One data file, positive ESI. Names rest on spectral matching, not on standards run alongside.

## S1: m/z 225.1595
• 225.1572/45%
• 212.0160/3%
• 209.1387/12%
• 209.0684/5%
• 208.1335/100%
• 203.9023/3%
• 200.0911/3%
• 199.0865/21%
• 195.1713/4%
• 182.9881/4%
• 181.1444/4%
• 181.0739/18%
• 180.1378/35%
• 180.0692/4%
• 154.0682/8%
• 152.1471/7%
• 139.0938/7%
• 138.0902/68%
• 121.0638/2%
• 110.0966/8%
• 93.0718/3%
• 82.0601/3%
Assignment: Ion formula C12H21N2O2+; adduct and structure open. (p = 0.99). Retention time: 160 s.
Peak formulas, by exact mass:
- m/z 110.0966 C7H12N+ loss of C5H9NO2
- m/z 138.0902 C8H12NO+ loss of C4H9NO
- m/z 180.1378 C11H18NO+ loss of CH3NO
- m/z 208.1335 C12H18NO2+ loss of NH3
- m/z 225.1572 C12H21N2O2+ (precursor)

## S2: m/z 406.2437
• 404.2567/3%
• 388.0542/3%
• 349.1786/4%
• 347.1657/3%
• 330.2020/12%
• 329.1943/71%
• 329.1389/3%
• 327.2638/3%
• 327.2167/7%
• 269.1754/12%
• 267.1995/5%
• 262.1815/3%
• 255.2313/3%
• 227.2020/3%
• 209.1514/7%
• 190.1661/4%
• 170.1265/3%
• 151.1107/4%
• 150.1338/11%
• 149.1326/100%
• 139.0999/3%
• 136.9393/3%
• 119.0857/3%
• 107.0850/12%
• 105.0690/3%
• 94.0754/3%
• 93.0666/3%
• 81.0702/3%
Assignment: C19H36NO8+; most likely C19H32O8 as [M+NH4]+. No structure assigned. (p = 0.95). Retention time: 318 s.
Peak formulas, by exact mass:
- m/z 107.0850 C8H11+
- m/z 149.1326 C11H17+
- m/z 269.1754 C15H25O4+ loss of C4H11NO4
- m/z 327.2167 C18H31O5+ loss of CH5NO3
- m/z 329.1943 C17H29O6+ loss of C2H7NO2

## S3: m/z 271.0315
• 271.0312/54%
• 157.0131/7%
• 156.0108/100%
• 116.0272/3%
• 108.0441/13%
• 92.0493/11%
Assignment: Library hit: sulfamethizole; C9H10N4O2S2; [M+H]+; Cc1nnc(NS(=O)(=O)c2ccc(N)cc2)s1. No standard was run, so an isomer is possible. (Benzenoids > Benzene and substituted derivatives). Retention time: 158 s.
Peak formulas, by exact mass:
- m/z 92.0493 C6H6N+ loss of C3H5N3O2S2
- m/z 108.0441 C6H6NO+ loss of C3H5N3OS2
- m/z 116.0272 C3H6N3S+ loss of C6H5NO2S
- m/z 156.0108 C6H6NO2S+ loss of C3H5N3S
- m/z 271.0312 C9H11N4O2S2+ (precursor)

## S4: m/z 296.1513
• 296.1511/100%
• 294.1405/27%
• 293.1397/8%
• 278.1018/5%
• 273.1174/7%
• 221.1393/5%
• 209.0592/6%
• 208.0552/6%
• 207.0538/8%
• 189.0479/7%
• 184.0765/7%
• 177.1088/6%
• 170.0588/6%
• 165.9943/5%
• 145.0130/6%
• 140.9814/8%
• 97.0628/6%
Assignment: Not annotated. Retention time: 180 s.

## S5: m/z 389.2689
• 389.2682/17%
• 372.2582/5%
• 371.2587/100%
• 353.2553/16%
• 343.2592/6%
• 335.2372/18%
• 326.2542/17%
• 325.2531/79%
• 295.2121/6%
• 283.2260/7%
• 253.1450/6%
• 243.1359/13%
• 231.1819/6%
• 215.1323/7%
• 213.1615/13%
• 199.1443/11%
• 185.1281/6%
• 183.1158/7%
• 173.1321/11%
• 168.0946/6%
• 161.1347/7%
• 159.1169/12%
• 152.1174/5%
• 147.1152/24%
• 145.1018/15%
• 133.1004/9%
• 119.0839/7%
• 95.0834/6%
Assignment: Ion formula C24H37O4+; adduct and structure open. May be an in-source fragment. (p = 1.00). Retention time: 310 s.
Peak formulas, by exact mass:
- m/z 133.1004 C10H13+
- m/z 145.1018 C11H13+
- m/z 159.1169 C12H15+
- m/z 173.1321 C13H17+
- m/z 183.1158 C14H15+
- m/z 283.2260 C17H31O3+ loss of C7H6O
- m/z 325.2531 C23H33O+ loss of CH2O2 + H2O
- m/z 335.2372 C24H31O+ loss of 3 H2O
- m/z 371.2587 C24H35O3+ loss of H2O
- m/z 389.2682 C24H37O4+ (precursor)

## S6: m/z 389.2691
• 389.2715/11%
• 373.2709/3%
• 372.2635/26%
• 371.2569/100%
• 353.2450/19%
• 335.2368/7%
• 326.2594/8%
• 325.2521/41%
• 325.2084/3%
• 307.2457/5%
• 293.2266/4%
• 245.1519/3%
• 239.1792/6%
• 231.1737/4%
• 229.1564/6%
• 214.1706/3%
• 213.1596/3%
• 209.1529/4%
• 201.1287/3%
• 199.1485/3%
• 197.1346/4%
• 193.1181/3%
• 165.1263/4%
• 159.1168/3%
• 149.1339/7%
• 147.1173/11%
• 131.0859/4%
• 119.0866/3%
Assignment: Ion formula C24H37O4+; adduct and structure open. Class: Steroids and steroid derivatives. (p = 1.00). Retention time: 312 s.
Peak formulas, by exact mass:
- m/z 147.1173 C11H15+
- m/z 165.1263 C11H17O+
- m/z 239.1792 C18H23+ loss of C6H14O4
- m/z 325.2521 C23H33O+ loss of CH2O2 + H2O
- m/z 335.2368 C24H31O+ loss of 3 H2O
- m/z 353.2450 C24H33O2+ loss of 2 H2O
- m/z 371.2569 C24H35O3+ loss of H2O
- m/z 372.2635 C24H36O3+•
- m/z 389.2715 C24H37O4+ (precursor)

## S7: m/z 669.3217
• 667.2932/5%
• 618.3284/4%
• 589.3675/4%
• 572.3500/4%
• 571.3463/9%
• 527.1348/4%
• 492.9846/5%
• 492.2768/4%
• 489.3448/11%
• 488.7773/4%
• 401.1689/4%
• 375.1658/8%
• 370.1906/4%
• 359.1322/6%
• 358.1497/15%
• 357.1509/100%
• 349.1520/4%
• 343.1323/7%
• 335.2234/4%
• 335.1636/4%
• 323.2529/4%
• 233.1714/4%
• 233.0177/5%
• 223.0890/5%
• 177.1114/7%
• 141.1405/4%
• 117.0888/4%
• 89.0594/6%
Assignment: Unassigned. Retention time: 319 s.

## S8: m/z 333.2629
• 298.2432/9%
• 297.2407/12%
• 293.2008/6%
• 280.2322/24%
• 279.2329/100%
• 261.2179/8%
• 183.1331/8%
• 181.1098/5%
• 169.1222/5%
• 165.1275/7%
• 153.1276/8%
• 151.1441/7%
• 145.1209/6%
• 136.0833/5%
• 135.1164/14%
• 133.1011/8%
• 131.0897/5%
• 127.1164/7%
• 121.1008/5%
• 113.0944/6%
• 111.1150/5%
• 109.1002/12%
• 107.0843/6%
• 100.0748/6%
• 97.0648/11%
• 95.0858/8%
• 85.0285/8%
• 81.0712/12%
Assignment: C18H37O5+; most likely C18H36O5 as [M+H]+. No structure assigned. Class: Fatty Acyls. (p = 0.94). Retention time: 290 s.
Peak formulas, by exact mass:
- m/z 85.0285 C4H5O2+
- m/z 95.0858 C7H11+
- m/z 97.0648 C6H9O+
- m/z 109.1002 C8H13+
- m/z 121.1008 C9H13+
- m/z 133.1011 C10H13+
- m/z 135.1164 C10H15+ loss of C8H22O5
- m/z 153.1276 C10H17O+ loss of C8H20O4
- m/z 165.1275 C11H17O+ loss of C7H20O4
- m/z 169.1222 C10H17O2+ loss of C8H20O3
- m/z 279.2329 C18H31O2+ loss of 3 H2O
- m/z 297.2407 C18H33O3+ loss of 2 H2O
Structure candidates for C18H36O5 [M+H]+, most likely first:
- 0.09 10,11,12-trihydroxyoctadecanoic acid, CCCCCCC(O)C(O)C(O)CCCCCCCCC(=O)O
- 0.04 9,11,12-trihydroxyoctadecanoic acid, CCCCCCC(O)C(O)CC(O)CCCCCCCC(=O)O
- 0.04 9,10,12-trihydroxyoctadecanoic acid, CCCCCCC(O)CC(O)C(O)CCCCCCCC(=O)O
- 0.03 Isophloionolic acid, O=C(O)CCCCCCCC(O)C(O)CCCCCCCCO
- 0.80 none of these

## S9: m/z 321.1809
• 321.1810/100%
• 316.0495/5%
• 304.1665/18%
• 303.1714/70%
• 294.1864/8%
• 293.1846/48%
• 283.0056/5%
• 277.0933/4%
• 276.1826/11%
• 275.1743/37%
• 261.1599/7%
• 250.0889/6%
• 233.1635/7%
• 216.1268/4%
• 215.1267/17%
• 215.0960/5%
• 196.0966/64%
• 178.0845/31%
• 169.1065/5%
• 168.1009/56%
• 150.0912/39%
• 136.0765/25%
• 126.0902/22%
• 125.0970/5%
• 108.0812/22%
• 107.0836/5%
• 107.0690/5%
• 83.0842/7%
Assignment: C17H25N2O4+; most likely C17H24N2O4 as [M+H]+. No structure assigned. (p = 0.88). Retention time: 215 s.
Peak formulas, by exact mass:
- m/z 108.0812 C7H10N+
- m/z 126.0902 C7H12NO+ loss of C10H13NO3
- m/z 150.0912 C9H12NO+ loss of C8H13NO3
- m/z 168.1009 C9H14NO2+ loss of C8H11NO2
- m/z 196.0966 C10H14NO3+ loss of C7H11NO
- m/z 215.1267 C11H19O4+ loss of C6H6N2
- m/z 233.1635 C14H21N2O+ loss of C3H4O3
- m/z 261.1599 C15H21N2O2+ loss of C2H4O2
- m/z 275.1743 C16H23N2O2+ loss of CH2O2
- m/z 276.1826 C16H24N2O2+•
- m/z 293.1846 C16H25N2O3+ loss of CO
- m/z 303.1714 C17H23N2O3+ loss of H2O
- m/z 321.1810 C17H25N2O4+ (precursor)

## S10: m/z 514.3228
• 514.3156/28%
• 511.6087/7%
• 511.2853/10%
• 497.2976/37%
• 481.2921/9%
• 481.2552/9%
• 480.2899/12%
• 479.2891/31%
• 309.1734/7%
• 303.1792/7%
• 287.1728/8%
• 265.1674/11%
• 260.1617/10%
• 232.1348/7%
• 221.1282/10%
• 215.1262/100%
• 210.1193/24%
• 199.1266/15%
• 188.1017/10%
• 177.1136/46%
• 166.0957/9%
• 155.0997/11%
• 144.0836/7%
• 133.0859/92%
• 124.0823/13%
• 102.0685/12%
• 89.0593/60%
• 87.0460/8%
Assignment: Ion formula C23H48NO11+; adduct and structure open. (p = 0.95). Retention time: 233 s.
Peak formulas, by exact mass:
- m/z 89.0593 C4H9O2+
- m/z 133.0859 C6H13O3+
- m/z 177.1136 C11H15NO+•
- m/z 215.1262 C11H19O4+
- m/z 265.1674 C15H23NO3+•
- m/z 497.2976 C23H45O11+ loss of NH3
- m/z 514.3156 C23H48NO11+ (precursor)

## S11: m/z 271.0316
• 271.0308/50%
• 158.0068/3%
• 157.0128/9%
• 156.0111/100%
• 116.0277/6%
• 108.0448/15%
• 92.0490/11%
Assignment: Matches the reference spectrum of sulfamethizole. Formula C9H10N4O2S2, ion [M+H]+, structure Cc1nnc(NS(=O)(=O)c2ccc(N)cc2)s1. Class: Benzenoids / Benzene and substituted derivatives. Retention time: 158 s.
Peak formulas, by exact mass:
- m/z 92.0490 C6H6N+ loss of C3H5N3O2S2
- m/z 108.0448 C6H6NO+ loss of C3H5N3OS2
- m/z 116.0277 C3H6N3S+ loss of C6H5NO2S
- m/z 156.0111 C6H6NO2S+ loss of C3H5N3S
- m/z 271.0308 C9H11N4O2S2+ (precursor)

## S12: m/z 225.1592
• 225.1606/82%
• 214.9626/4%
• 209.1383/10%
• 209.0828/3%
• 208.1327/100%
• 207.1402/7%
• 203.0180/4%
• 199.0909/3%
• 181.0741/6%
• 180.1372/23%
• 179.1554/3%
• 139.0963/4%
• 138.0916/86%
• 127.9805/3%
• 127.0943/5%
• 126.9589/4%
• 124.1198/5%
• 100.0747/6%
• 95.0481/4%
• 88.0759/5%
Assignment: Ion formula C12H21N2O2+; adduct and structure open. (p = 0.99). Retention time: 158 s.
Peak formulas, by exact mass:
- m/z 88.0759 C4H10NO+ loss of C8H11NO
- m/z 95.0481 C6H7O+ loss of C6H14N2O
- m/z 100.0747 C5H10NO+ loss of C7H11NO
- m/z 138.0916 C8H12NO+ loss of C4H9NO
- m/z 180.1372 C11H18NO+ loss of CH3NO
- m/z 208.1327 C12H18NO2+ loss of NH3
- m/z 225.1606 C12H21N2O2+ (precursor)

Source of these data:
Organism or sample type: Homo sapiens
Instrument: maXis impact HD
Preparation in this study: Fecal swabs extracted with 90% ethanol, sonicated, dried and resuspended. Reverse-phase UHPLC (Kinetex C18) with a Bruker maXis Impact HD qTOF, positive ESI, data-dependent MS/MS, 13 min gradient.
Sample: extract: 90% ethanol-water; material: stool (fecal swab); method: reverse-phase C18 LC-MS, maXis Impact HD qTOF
Title: American Gut Phase 1 - Metabolomics
MassIVE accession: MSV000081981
